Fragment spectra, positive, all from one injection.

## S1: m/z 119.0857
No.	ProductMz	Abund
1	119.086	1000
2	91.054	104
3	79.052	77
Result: Ion formula C9H11+; adduct and structure open. May be an in-source fragment. Observed at 5.1 min.

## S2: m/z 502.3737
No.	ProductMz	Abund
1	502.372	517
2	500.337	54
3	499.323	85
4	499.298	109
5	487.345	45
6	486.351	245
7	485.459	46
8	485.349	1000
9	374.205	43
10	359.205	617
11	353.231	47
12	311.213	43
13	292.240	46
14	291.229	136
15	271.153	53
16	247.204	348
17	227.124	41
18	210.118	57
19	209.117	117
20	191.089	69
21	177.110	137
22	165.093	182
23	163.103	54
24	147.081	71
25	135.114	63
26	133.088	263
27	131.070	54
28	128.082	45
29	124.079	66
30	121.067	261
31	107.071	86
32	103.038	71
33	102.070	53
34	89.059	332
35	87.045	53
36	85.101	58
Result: Peaks explained: 485.349 C27H49O7+, 359.205 C18H31O7+, 247.204 C17H27O+. Ion formula C27H52NO7+; adduct and structure open. Class: Benzene and substituted derivatives. Observed at 6.4 min.

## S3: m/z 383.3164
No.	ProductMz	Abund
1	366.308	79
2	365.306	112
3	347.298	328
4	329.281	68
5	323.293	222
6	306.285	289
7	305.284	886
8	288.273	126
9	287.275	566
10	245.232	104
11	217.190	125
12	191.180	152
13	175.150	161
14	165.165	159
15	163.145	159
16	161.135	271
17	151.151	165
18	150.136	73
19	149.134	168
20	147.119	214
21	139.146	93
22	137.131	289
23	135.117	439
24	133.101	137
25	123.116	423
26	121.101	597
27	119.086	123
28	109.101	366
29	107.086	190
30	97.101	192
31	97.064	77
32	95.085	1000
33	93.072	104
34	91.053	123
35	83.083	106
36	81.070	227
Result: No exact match. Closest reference: Avocadene 1-acetate, C=CCCCCCCCCCCCC(O)CC(O)COC(C)=O ([M+H]+ 329.2686), shifted by +54.0470 (+C4H6). That gives C23H42O4 ([M+H]+). The scaffold is a hypothesis. Observed at 7.2 min.

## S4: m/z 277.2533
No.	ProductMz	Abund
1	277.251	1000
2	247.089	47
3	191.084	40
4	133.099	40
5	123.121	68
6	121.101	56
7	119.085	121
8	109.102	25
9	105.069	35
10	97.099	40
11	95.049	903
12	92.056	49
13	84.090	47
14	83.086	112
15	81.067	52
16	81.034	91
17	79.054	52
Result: Ion formula C19H33O+; adduct and structure open. Observed at 7.3 min.
Chance of each structure for C19H32O [M+H]+: 11% 2-pentadec-14-enylfuran, C=CCCCCCCCCCCCCCc1ccco1 | 89% something else

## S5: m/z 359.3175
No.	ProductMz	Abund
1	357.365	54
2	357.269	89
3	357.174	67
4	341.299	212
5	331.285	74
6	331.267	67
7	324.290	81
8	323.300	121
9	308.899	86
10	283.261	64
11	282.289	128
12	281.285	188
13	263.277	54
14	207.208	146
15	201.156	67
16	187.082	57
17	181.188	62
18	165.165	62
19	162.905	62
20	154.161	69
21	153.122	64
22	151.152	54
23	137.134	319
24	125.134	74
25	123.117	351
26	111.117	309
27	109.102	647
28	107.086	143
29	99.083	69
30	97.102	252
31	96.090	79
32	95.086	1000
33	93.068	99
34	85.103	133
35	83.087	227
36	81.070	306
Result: Fragments: 123.117 C9H15+, 109.102 C8H13+, 95.086 C7H11+. Likely formula C21H42O4 ([M+H]+, ion C21H43O4+). Class: Fatty Acyls. Observed at 7.5 min.
Chance of each structure for C21H42O4 [M+H]+: 19% CCCCCCCCCCCCCCCC(O)CC(O)COC(C)=O (in silico) | 3% methyl 3,8-dihydroxyicosanoate, CCCCCCCCCCCCC(O)CCCCC(O)CC(=O)OC | 78% something else

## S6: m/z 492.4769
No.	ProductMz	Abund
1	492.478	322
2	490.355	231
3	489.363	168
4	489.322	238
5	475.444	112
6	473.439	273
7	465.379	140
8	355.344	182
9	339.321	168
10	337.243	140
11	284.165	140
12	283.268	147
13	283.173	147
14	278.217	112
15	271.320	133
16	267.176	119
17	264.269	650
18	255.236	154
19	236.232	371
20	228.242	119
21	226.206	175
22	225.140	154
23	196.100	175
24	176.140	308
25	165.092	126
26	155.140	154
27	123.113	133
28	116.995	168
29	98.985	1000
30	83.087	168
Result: Cer 18:1;O2/14:0, C32H63NO3, [M+H-H2O]+; ceramide by its class-specific fragments. Observed at 9.3 min.

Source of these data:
Species: Homo sapiens
Mass spectrometer: maXis impact HD
Method: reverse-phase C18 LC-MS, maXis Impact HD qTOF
Extract: 90% ethanol-water
Material: stool (fecal swab)
Title: American Gut Phase 1 - Metabolomics
Keywords: human, stool, fecal, metabolome
